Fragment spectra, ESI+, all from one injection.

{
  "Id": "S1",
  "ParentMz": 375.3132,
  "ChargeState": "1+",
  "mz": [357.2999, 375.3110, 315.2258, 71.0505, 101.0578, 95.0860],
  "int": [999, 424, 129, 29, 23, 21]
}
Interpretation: Likely formula C21H42O5 ([M+H]+, ion C21H43O5+). Confidence 0.99. Elutes at 2.6 min.
Chance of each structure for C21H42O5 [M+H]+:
- [3-hydroxy-2,2-bis(hydroxymethyl)propyl] hexadecanoate, CCCCCCCCCCCCCCCC(=O)OCC(CO)(CO)CO, p=0.20
- not listed, p=0.80
Assigned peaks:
- 375.3110 precursor
- 357.2999 C21H41O4+

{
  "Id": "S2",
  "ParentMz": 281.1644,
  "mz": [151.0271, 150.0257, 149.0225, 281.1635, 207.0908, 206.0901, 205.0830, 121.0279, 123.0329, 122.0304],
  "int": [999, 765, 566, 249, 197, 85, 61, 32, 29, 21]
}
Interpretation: Unassigned. Elutes at 3.1 min.

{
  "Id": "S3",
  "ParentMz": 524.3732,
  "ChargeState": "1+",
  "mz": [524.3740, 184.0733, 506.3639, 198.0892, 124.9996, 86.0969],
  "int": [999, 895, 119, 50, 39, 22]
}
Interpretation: Ion formula C26H55NO7P+; adduct and structure open. Likely class: Glycerophospholipids. Confidence 1.00. Elutes at 2.2 min.
Assigned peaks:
- 524.3740 precursor
- 506.3639 C26H53NO6P+
- 184.0733 C5H15NO4P+
- 124.9996 C2H6O4P+

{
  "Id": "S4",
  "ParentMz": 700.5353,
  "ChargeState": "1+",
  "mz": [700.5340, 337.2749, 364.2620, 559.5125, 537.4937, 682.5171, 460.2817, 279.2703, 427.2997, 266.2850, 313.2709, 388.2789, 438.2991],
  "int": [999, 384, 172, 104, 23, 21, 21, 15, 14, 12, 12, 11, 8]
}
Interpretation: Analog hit: PE O-34:4 | [M+H]+ | delta +2.0157 | +H2. Ion C39H75NO7P+, neutral C39H74NO7P. Probably two more hydrogens (a reduced form); the site is not known. Treat the relationship as a lead only. Elutes at 6.8 min.
Assigned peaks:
- 700.5340 precursor
- 559.5125 C37H67O3+
- 438.2991 C21H45NO6P+
- 313.2709 C19H37O3+
- 279.2703 C19H35O+
- 266.2850 C18H36N+

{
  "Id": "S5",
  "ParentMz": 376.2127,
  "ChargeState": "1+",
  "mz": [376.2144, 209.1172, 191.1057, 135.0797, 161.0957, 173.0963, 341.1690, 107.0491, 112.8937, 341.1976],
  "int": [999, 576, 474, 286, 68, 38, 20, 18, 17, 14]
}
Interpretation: C21H26O5, seen as [M+NH4]+. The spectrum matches Bisphenol A (2,3-dihydroxypropyl) glycidyl ether, CC(C)(c1ccc(OCC(O)CO)cc1)c1ccc(OCC2CO2)cc1 (MSI level 2). Elutes at 0.5 min.
Assigned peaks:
- 376.2144 precursor
- 209.1172 C12H17O3+
- 191.1057 C12H15O2+
- 173.0963 C12H13O+
- 161.0957 C11H13O+
- 135.0797 C9H11O+

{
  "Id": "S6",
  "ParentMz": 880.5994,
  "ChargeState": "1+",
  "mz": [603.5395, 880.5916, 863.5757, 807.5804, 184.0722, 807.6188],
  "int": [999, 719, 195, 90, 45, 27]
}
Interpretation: Ion formula C45H87NO13P+; adduct and structure open. Likely class: Glycerophospholipids. Confidence 1.00. Elutes at 6.1 min.
Assigned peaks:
- 880.5916 precursor
- 184.0722 C5H15NO4P+

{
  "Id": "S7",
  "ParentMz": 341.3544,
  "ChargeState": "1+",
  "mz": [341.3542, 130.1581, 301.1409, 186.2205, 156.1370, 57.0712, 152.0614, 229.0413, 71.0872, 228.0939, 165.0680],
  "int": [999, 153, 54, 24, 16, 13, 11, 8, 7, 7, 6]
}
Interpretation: Likely formula C21H44N2O ([M+H]+, ion C21H45N2O+). Confidence 0.96. Elutes at 3.9 min.
Chance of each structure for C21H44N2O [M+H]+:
- 1,1-dibutyl-3-dodecylurea, CCCCCCCCCCCCNC(=O)N(CCCC)CCCC, p=0.46
- not listed, p=0.54
Assigned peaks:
- 341.3542 precursor
- 186.2205 C12H28N+
- 156.1370 C9H18NO+
- 130.1581 C8H20N+
- 57.0712 C4H9+

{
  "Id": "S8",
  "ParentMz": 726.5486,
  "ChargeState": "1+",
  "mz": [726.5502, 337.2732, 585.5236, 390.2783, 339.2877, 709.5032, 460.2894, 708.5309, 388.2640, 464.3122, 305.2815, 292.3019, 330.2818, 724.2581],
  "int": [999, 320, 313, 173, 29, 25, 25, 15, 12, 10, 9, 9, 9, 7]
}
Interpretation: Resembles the [M+H]+ spectrum of PE O-34:3 (m/z 700.5276); the precursor differs by +C2H2. Likely C41H76NO7P, observed as [M+H]+. The scaffold is a hypothesis. Elutes at 6.9 min.
Assigned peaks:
- 726.5502 precursor
- 708.5309 C41H75NO6P+
- 585.5236 C39H69O3+
- 464.3122 C23H47NO6P+
- 339.2877 C21H39O3+
- 292.3019 C20H38N+

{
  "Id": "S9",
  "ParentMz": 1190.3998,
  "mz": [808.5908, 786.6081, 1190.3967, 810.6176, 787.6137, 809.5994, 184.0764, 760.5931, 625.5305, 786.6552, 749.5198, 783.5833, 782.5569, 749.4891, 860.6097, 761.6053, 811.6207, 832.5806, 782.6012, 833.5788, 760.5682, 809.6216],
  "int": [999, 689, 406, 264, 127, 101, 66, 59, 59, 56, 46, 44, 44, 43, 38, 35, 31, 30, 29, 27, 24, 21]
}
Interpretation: Not annotated. Elutes at 6.8 min.

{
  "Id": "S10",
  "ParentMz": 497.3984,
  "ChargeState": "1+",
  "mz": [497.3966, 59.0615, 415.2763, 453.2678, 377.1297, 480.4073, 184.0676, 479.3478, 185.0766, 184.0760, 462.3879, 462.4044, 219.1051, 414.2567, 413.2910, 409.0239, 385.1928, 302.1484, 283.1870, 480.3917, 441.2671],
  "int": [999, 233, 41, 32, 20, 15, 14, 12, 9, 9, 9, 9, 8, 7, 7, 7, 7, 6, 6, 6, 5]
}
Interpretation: Ion formula C28H53N2O5+; adduct and structure open. Another ion of the same compound would help confirm this. Confidence 0.95. Elutes at 4.1 min.
Assigned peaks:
- 497.3966 precursor
- 59.0615 C2H7N2+

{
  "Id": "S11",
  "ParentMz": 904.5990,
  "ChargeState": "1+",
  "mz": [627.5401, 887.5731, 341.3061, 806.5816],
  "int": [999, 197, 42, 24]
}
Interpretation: Ion formula C47H87NO13P+; adduct and structure open. Likely class: Glycerophospholipids. Confidence 0.99. Elutes at 6.1 min.
Assigned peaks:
- 341.3061 C21H41O3+

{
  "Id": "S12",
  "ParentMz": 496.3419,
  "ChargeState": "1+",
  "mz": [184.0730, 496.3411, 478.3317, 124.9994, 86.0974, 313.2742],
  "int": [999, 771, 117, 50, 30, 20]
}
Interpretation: Ion formula C24H51NO7P+; adduct and structure open. Confidence 0.99. Elutes at 1.4 min.
Assigned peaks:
- 496.3411 precursor
- 478.3317 C24H49NO6P+
- 184.0730 C5H15NO4P+
- 124.9994 C2H6O4P+

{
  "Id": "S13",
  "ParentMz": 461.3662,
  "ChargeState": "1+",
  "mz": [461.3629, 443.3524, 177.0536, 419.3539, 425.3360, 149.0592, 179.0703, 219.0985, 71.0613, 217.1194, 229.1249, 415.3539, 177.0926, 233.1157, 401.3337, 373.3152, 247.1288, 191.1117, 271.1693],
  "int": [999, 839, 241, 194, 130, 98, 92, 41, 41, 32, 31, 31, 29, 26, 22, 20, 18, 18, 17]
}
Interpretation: Ion formula C29H49O4+; adduct and structure open. Confidence 0.99. Elutes at 4.5 min.
Chance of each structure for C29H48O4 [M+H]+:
- Cc1c(C)c2c(c(C(=O)O)c1O)CCC(C)(CCCC(C)CCCC(C)CCCC(C)C)O2, p=0.27
- Cc1c(O)c(C)c(C(=O)O)c2c1CCC(C)(CCCC(C)CCCC(C)CCCC(C)C)O2, p=0.23
- Cc1c(O)c(C(=O)O)c(C)c2c1CCC(C)(CCCC(C)CCCC(C)CCCC(C)C)O2 (in silico), p=0.05
- CCCCCCCCCCCCCCCCC1(C)CCc2c(c(C)c(C)c(O)c2C(=O)O)O1, p=0.04
- not listed, p=0.41
Assigned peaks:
- 461.3629 precursor
- 443.3524 C29H47O3+
- 419.3539 C27H47O3+
- 179.0703 C10H11O3+
- 177.0536 C10H9O3+
- 149.0592 C9H9O2+

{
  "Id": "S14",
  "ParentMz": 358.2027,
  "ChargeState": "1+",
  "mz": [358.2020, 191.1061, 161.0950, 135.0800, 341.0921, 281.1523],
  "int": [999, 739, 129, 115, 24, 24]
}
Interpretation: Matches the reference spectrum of Bisphenol A diglycidyl ether. Formula C21H24O4, ion [M+NH4]+, structure CC(C)(c1ccc(OCC2CO2)cc1)c1ccc(OCC2CO2)cc1. Elutes at 0.6 min.
Assigned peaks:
- 358.2020 precursor
- 281.1523 C19H21O2+
- 191.1061 C12H15O2+
- 161.0950 C11H13O+
- 135.0800 C9H11O+

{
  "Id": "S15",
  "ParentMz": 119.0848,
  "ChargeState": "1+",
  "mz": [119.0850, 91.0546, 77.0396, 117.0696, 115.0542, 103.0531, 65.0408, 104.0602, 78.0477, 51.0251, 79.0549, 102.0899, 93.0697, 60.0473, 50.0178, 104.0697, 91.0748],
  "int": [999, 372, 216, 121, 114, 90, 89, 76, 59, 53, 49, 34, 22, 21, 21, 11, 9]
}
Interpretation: Ion formula C9H11+; adduct and structure open. Confidence 1.00. Elutes at 0.6 min.
Assigned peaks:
- 119.0850 precursor
- 103.0531 C8H7+
- 93.0697 C7H9+
- 91.0546 C7H7+
- 79.0549 C6H7+
- 77.0396 C6H5+

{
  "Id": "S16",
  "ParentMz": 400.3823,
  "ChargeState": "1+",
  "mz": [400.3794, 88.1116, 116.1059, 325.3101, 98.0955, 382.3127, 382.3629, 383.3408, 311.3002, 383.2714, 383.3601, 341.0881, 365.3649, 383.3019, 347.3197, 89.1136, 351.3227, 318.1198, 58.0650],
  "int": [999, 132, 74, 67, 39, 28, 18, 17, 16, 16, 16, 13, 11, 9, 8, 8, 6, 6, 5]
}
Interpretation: Likely formula C24H49NO3 ([M+H]+, ion C24H50NO3+). Likely class: Fatty Acyls. Confidence 0.92. Elutes at 4.4 min.
Assigned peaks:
- 400.3794 precursor
- 351.3227 C23H43O2+
- 325.3101 C21H41O2+
- 116.1059 C6H14NO+
- 98.0955 C6H12N+
- 88.1116 C5H14N+

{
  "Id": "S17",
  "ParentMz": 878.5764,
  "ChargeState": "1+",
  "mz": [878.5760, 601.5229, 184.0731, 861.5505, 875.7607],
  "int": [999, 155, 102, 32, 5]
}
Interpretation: Ion formula C45H85NO13P+; adduct and structure open. Confidence 0.95. Elutes at 5.6 min.
Assigned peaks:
- 878.5760 precursor
- 861.5505 C45H82O13P+
- 601.5229 C39H69O4+
- 184.0731 C5H15NO4P+

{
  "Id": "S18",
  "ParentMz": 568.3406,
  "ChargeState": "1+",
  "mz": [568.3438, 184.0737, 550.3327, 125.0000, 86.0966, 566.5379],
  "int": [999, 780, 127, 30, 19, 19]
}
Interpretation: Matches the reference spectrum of LPC 22:6: C30H50NO7P, ion [M+H]+. Elutes at 1.1 min.
Assigned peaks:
- 568.3438 precursor
- 550.3327 C30H49NO6P+
- 125.0000 C2H6O4P+
- 86.0966 C5H12N+

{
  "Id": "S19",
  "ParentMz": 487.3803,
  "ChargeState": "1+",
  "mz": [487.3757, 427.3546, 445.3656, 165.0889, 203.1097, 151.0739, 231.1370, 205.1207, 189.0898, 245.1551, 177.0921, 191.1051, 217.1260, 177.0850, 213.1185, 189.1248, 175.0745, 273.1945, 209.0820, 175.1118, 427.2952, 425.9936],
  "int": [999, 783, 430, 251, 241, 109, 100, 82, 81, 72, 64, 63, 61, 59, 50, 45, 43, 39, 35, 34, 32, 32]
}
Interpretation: Ion formula C31H51O4+; adduct and structure open. Confidence 1.00. Elutes at 4.8 min.
Assigned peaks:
- 487.3757 precursor
- 445.3656 C29H49O3+
- 427.3546 C29H47O2+
- 245.1551 C16H21O2+
- 231.1370 C15H19O2+
- 209.0820 C11H13O4+
- 205.1207 C13H17O2+
- 191.1051 C12H15O2+
- 189.0898 C12H13O2+
- 177.0921 C11H13O2+
- 175.1118 C12H15O+
- 175.0745 C11H11O2+
- 151.0739 C9H11O2+

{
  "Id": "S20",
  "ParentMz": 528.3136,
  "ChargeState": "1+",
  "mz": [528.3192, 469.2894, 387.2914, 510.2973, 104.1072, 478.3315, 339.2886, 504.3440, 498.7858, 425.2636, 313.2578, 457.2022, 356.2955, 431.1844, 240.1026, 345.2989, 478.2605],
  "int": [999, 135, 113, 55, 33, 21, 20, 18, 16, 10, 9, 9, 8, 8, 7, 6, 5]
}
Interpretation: Lipid: LPE 22:5 (C27H46NO7P, [M+H]+). Elutes at 1.7 min.
Assigned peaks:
- 510.2973 C27H45NO6P+
- 425.2636 C20H42O7P+
- 387.2914 C25H39O3+
- 356.2955 C24H38NO+
- 345.2989 C20H41O4+
- 339.2886 C21H39O3+
- 240.1026 C15H14NO2+

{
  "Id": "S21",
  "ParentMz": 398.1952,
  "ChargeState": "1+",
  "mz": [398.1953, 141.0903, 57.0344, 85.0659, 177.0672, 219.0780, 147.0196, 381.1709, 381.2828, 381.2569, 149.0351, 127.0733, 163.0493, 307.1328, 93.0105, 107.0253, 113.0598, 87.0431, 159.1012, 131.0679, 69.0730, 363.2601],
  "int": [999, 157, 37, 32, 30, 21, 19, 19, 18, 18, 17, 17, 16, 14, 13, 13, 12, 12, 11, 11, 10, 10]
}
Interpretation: Ion formula C21H29NNaO5+; adduct and structure open. Another ion of the same compound would help confirm this. Confidence 0.98. Elutes at 0.5 min.
Assigned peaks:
- 398.1953 precursor
- 219.0780 C14H12NaO+
- 159.1012 C8H15O3+
- 141.0903 C8H13O2+
- 127.0733 C5H12NaO2+
- 113.0598 C6H9O2+
- 87.0431 C4H7O2+
- 85.0659 C5H9O+
- 57.0344 C3H5O+

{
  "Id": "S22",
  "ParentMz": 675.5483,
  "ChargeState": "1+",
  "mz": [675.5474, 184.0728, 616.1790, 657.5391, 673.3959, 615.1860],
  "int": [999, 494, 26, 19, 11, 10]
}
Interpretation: sphingomyelin; SM 32:1;O2; C37H75N2O6P; [M+H]+. Elutes at 5.1 min.
Assigned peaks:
- 675.5474 precursor
- 184.0728 C5H15NO4P+

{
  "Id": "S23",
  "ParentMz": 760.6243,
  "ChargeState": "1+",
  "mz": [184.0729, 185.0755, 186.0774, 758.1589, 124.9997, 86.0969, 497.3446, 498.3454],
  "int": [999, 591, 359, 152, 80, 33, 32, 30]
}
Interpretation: Level 3: PC O-35:1 | C43H86NO7P | [M+H]+. Elutes at 6.3 min.
Assigned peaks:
- 186.0774 C8H12NO4+
- 184.0729 C5H15NO4P+
- 124.9997 C2H6O4P+

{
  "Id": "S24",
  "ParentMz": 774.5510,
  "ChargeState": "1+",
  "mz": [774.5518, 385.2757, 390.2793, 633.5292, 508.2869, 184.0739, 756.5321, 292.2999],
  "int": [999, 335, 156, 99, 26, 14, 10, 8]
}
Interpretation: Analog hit: PE O-40:7 | [M+H]+ | delta -2.0157 | -H2. Likely C45H76NO7P, observed as [M+H]+. Probably two fewer hydrogens (one more ring or double bond); the site is not known. The formula is firmer than the structure. Elutes at 6.7 min.
Assigned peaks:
- 756.5321 C45H75NO6P+

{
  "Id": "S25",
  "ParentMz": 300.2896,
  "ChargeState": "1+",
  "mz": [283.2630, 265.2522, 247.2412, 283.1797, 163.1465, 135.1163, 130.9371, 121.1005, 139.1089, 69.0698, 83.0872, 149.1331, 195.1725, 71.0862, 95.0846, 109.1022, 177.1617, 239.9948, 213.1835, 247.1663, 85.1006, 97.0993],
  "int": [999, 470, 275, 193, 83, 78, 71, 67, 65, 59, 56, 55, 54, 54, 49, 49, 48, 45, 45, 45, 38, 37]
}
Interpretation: Ion formula C18H38NO2+; adduct and structure open. Confidence 1.00. Elutes at 3.2 min.
Assigned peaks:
- 283.2630 C18H35O2+
- 265.2522 C18H33O+
- 247.2412 C18H31+
- 213.1835 C13H25O2+
- 163.1465 C12H19+
- 149.1331 C11H17+
- 135.1163 C10H15+
- 121.1005 C9H13+
- 109.1022 C8H13+
- 95.0846 C7H11+
- 71.0862 C5H11+
- 69.0698 C5H9+

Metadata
Organism: Mus musculus
This injection: material: plasma; strain: C57BL/6; treatment: high-fat diet, diet reversed to control; time: 24 weeks of age
Project: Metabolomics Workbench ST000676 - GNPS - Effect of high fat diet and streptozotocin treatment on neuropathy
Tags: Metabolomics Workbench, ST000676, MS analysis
